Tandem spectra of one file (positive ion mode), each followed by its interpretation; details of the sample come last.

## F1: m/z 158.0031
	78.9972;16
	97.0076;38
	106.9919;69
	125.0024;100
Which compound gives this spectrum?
Unassigned. tR 0.8 min.

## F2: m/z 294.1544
	85.0285;32 (C4H5O2+)
	99.0442;35 (C5H7O2+)
	111.0443;19 (C6H7O2+)
	124.0759;22 (C7H10NO+)
	126.0550;22 (C6H8NO2+)
	138.0550;31 (C7H8NO2+)
	144.0650;16 (C6H10NO3+)
	168.0654;19
	244.1174;43 (C11H18NO5+)
	250.1651;23 (C11H24NO5+)
	262.1288;100 (C11H20NO6+)
	276.1197;28
	276.1593;23
	277.1183;21
Annotation?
Ion C12H24NO7+, likely [M+H]+ of C12H23NO7; structure open. Likely class: Organooxygen compounds. (p = 0.91). tR 0.7 min.

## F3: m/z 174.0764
	84.0446;27 (C4H6NO+)
	86.0602;19 (C4H8NO+)
	96.0445;20 (C5H6NO+)
	97.0285;37 (C5H5O2+)
	98.0601;18 (C5H8NO+)
	100.0758;9 (C5H10NO+)
	114.0551;100 (C5H8NO2+)
	126.0550;29 (C6H8NO2+)
	128.0707;38 (C6H10NO2+)
	132.0656;24 (C5H10NO3+)
	142.0865;18
	156.0656;51 (C7H10NO3+)
	156.1018;11
	174.0774;24 (precursor)
What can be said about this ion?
Best formula C7H11NO4 as [M+H]+; not identified further. tR 0.7 min.

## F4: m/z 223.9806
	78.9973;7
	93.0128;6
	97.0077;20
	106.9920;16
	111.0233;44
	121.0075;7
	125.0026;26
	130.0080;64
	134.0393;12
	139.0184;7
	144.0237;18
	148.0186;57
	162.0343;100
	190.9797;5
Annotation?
No confident match or formula. tR 0.8 min.

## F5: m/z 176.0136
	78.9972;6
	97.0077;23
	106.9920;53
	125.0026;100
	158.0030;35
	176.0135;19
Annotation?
Unknown. tR 0.8 min.

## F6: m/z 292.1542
	96.0805;1 (C6H10N+)
	116.0705;1 (C5H10NO2+)
	124.0757;1 (C7H10NO+)
	130.0862;1 (C6H12NO2+)
	192.1015;1 (C11H14NO2+)
	222.9612;2
	232.1340;1 (C14H18NO2+)
	246.1123;1 (C14H16NO3+)
	260.1107;1
	268.9230;1
	274.1073;1
	274.1450;2 (C16H20NO3+)
	275.1376;1
	292.1545;100 (precursor)
Identity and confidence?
The ion is C16H22NO4+. (p = 0.93). tR 0.8 min.
Ranked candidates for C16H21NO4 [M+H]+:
  COc1ccc(NC(=O)CC2(CC(=O)O)CCCC2)cc1 (0.11)
  other (0.89)

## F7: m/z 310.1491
	84.0446;38 (C4H6NO+)
	87.0443;20 (C4H7O2+)
	98.0602;12 (C5H8NO+)
	116.0706;42 (C5H10NO2+)
	128.0708;13 (C6H10NO2+)
	130.0864;29 (C6H12NO2+)
	146.0812;68 (C6H12NO3+)
	165.0545;13 (C9H9O3+)
	241.0653;15
	242.1022;12 (C11H16NO5+)
	260.1129;24 (C11H18NO6+)
	274.1278;13 (C12H20NO6+)
	278.1230;100 (C11H20NO7+)
	292.1398;50 (C12H22NO7+)
Annotation?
The ion is C12H24NO8+. (p = 1.00). tR 0.9 min.

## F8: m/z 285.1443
	197.0921;6 (C9H13N2O3+)
	207.0766;2 (C10H11N2O3+)
	224.1165;2 (C11H16N2O3+•)
	225.0880;2 (C10H13N2O4+)
	225.1230;4 (C11H17N2O3+)
	226.1302;2
	239.1025;5 (C11H15N2O4+)
	239.1390;3 (C12H19N2O3+)
	252.1109;4 (C12H16N2O4+•)
	253.1169;2
	267.0983;5
	267.1348;5 (C13H19N2O4+)
	270.1210;6 (C12H18N2O5+•)
	285.1460;100 (precursor)
What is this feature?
Ion C13H21N2O5+, likely [M+H]+ of C13H20N2O5; structure open. Likely class: Carboxylic acids and derivatives. (p = 0.94). tR 0.7 min.
Ranked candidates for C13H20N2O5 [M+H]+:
  Palythene, CC=CNC1=C(OC)C(=NCC(=O)O)CC(O)(CO)C1 (0.30)
  other (0.70)

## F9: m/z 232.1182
	84.0447;79 (C4H6NO+)
	95.0492;37 (C6H7O+)
	98.0602;62 (C5H8NO+)
	111.0442;72 (C6H7O2+)
	112.0757;38 (C6H10NO+)
	126.0551;72 (C6H8NO2+)
	128.0707;38 (C6H10NO2+)
	140.0706;100 (C7H10NO2+)
	141.0550;35 (C7H9O3+)
	154.0864;43 (C8H12NO2+)
	172.0968;46 (C8H14NO3+)
	182.0811;55 (C9H12NO3+)
	200.0915;66 (C9H14NO4+)
	214.1063;86
Annotation?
The ion is C10H18NO5+. (p = 1.00). tR 0.7 min.

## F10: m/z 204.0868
	84.0446;24 (C4H6NO+)
	96.0445;12 (C5H6NO+)
	97.0285;6 (C5H5O2+)
	98.0601;12 (C5H8NO+)
	109.0285;5 (C6H5O2+)
	126.0550;54 (C6H8NO2+)
	138.0550;100 (C7H8NO2+)
	144.0656;40 (C6H10NO3+)
	168.0657;15 (C8H10NO3+)
	186.0762;12 (C8H12NO4+)
	204.0864;8 (precursor)
Which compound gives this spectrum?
The ion is C8H14NO5+. Likely class: Organooxygen compounds. Possibly formed in the source. (p = 1.00). tR 0.9 min.

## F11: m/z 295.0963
	121.0076;35
	147.0234;39
	157.0078;29
	161.0390;67
	173.0390;31
	175.0182;100
	179.0495;42 (C13H7O+)
	187.0182;44
	187.0546;53
	205.0287;63
	215.0496;55
	223.0393;45
	245.0600;34 (C17H9O2+)
	263.0705;71 (C17H11O3+)
Identity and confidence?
Best ion formula, uncertain: C18H15O4+. (p = 0.81). tR 0.8 min.

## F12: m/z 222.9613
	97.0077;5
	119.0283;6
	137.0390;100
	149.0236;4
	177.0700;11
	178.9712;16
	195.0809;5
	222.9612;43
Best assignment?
No annotation. tR 0.8 min.

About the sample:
Source given for the study: environmental samples
Instrument: Q-Exactive
Preparation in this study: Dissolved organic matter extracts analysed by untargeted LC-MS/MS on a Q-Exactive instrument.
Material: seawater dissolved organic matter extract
Method: Q-Exactive LC-MS/MS
Title: DOM Scripps Pier - 02162016
